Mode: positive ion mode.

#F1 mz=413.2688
95.0496:20[C6H7O+] 123.0807:41[C8H11O+] 145.1013:34 151.0755:85[C9H11O2+] 177.1275:17[C12H17O+] 189.1275:22[C13H17O+] 205.1224:58[C13H17O2+] 207.1380:100[C13H19O2+] 209.1532:17 413.2700:55[C26H37O4+ precursor]
Call: Ion formula C26H37O4+; adduct and structure open. RT = 627 s

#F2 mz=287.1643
119.0860:11[C9H11+ loss of C9H12O3] 121.1014:15 133.1013:14 135.0444:12[C8H7O2+ loss of C10H16O] 135.0805:15[C9H11O+ loss of C9H12O2] 149.0963:12[C10H13O+ loss of C8H10O2] 159.1170:15[C12H15+ loss of C6H8O3] 171.1174:12[C13H15+ loss of C5H8O3] 227.1431:14[C16H19O+ loss of C2H4O2] 287.1647:100[C18H23O3+ precursor]
Call: Ion formula C18H23O3+; adduct and structure open. RT = 628 s

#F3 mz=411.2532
121.1016:31 133.1014:30 145.1013:40 171.1170:27[C13H15+] 173.1327:100[C13H17+] 189.1276:33[C13H17O+] 191.1433:31[C13H19O+] 221.1171:69[C13H17O3+ loss of C13H18O] 247.1326:30 411.2557:33[C26H35O4+ precursor]
Call: Ion formula C26H35O4+; adduct and structure open. RT = 629 s

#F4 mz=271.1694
85.0291:11[C4H5O2+ loss of C14H18] 133.1014:73 145.1011:7 149.0600:13[C9H9O2+ loss of C9H14] 151.0755:11[C9H11O2+ loss of C9H12] 169.1012:8[C13H13+ loss of C5H10O2] 211.1485:11[C16H19+ loss of C2H4O2] 215.1067:9[C14H15O2+ loss of C4H8] 253.1586:8[C18H21O+ loss of H2O] 271.1695:100[C18H23O2+ precursor]
Call: Ion formula C18H23O2+; adduct and structure open. RT = 630 s

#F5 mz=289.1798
81.0706:11[C6H9+] 107.0859:16[C8H11+ loss of C10H14O3] 121.1017:12 133.1013:11 145.1014:12 161.1327:18[C12H17+ loss of C6H8O3] 229.1591:20[C16H21O+ loss of C2H4O2] 271.1703:14[C18H23O2+ loss of H2O] 271.2058:11 289.1806:100[C18H25O3+ precursor]
Call: Ion formula C18H25O3+; adduct and structure open. RT = 634 s

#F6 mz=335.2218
107.0859:14[C8H11+] 135.1170:28[C10H15+] 149.0963:17[C10H13O+ loss of C10H18O3] 153.1275:12[C10H17O+ loss of C10H14O3] 163.0754:89[C10H11O2+ loss of C10H20O2] 175.1119:21[C12H15O+ loss of C8H16O3] 217.1435:15[C11H21O4+ loss of C9H10] 261.1851:71[C17H25O2+ loss of C3H6O2] 289.2163:13[C19H29O2+ loss of CH2O2] 317.2112:100[C20H29O3+ loss of H2O]
Call: Ion formula C20H31O4+; adduct and structure open. RT = 637 s

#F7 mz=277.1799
81.0705:16[C6H9+ loss of C11H16O3] 109.0651:9[C7H9O+ loss of C10H16O2] 111.0445:13[C6H7O2+ loss of C11H18O] 121.1014:9 135.1174:9[C10H15+ loss of C7H10O3] 137.0598:100[C8H9O2+ loss of C9H16O] 147.1170:11[C11H15+ loss of C6H10O3] 231.1748:10[C16H23O+ loss of CH2O2] 235.1688:11 277.1810:23[C17H25O3+ precursor]
Call: Ion formula C17H25O3+; adduct and structure open. RT = 640 s

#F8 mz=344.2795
81.0704:12[C6H9+] 90.0556:100[C3H8NO2+] 95.0858:17[C7H11+] 121.1016:17 135.1171:13[C10H15+] 214.2001:12 270.1577:19 277.2163:25[C18H29O2+ loss of CH9NO2] 312.1693:26 326.2646:15
Call: Ion formula C19H38NO4+; adduct and structure open. RT = 644 s

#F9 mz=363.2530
93.0704:27[C7H9+] 105.0703:24[C8H9+] 119.0856:28[C9H11+] 121.1016:28 133.1014:100 145.1012:25 161.0962:24[C11H13O+] 171.1172:27[C13H15+ loss of C9H20O4] 173.0962:22[C12H13O+ loss of C10H22O3] 261.1850:34[C17H25O2+ loss of C5H10O2]
Call: Likely formula C22H34O4 ([M+H]+, ion C22H35O4+). RT = 644 s

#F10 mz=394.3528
85.1018:47[C6H13+] 89.0603:100 107.0707:6[C4H11O3+] 113.0966:10[C7H13O+] 133.0861:54 151.0965:10[C6H15O4+] 177.1122:11 195.1229:87[C8H19O5+ loss of C13H29N] 257.1173:6 377.3262:64[C21H45O5+ loss of NH3]
Call: Likely formula C21H44O5 ([M+NH4]+, ion C21H48NO5+). RT = 650 s.
Structure candidates for C21H44O5 [M+NH4]+, most likely first: 2-[2-[2-(2-tridecoxyethoxy)ethoxy]ethoxy]ethanol, CCCCCCCCCCCCCOCCOCCOCCOCCO, p=0.39; 2-[2-[2-[2-(11-methyldodecoxy)ethoxy]ethoxy]ethoxy]ethanol, CC(C)CCCCCCCCCCOCCOCCOCCOCCO, p=0.11; CCCCCCCCCC(C)CCOCCOCCOCCOCCO (in silico), p=0.03; not listed, p=0.47

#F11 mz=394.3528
85.1019:11[C6H13+] 87.0446:1 89.0603:100 95.0862:1 107.0708:6[C4H11O3+] 133.0862:52 151.0966:9[C6H15O4+] 177.1125:9 195.1229:87[C8H19O5+ loss of C13H29N] 377.3257:8
Call: Likely formula C21H44O5 ([M+NH4]+, ion C21H48NO5+). Class: Organooxygen compounds. RT = 663 s.
Structure candidates for C21H44O5 [M+NH4]+, most likely first: 2-[2-[2-(2-tridecoxyethoxy)ethoxy]ethoxy]ethanol, CCCCCCCCCCCCCOCCOCCOCCOCCO, p=0.13; 2-[2-[2-(2-tridecan-7-yloxyethoxy)ethoxy]ethoxy]ethanol, CCCCCCC(CCCCCC)OCCOCCOCCOCCO, p=0.06; CCCCCCCCCCCC(C)OCCOCCOCCOCCO (in silico), p=0.04; not listed, p=0.77

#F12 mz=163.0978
81.0454:35[C4H5N2+ loss of C4H6N2] 82.0533:38 95.0610:13[C5H7N2+ loss of C3H4N2] 97.0766:19[C5H9N2+ loss of C3H2N2] 121.0762:6[C7H9N2+ loss of CH2N2] 122.0717:100[C6H8N3+ loss of C2H3N] 123.0794:36[C6H9N3+•] 136.0871:42[C7H10N3+ loss of HCN] 140.0819:12 163.0981:88[C8H11N4+ precursor]
Call: Ion formula C8H11N4+; adduct and structure open. RT = 664 s

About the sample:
Source given for the study: environmental samples
Instrument: Q Exactive
Preparation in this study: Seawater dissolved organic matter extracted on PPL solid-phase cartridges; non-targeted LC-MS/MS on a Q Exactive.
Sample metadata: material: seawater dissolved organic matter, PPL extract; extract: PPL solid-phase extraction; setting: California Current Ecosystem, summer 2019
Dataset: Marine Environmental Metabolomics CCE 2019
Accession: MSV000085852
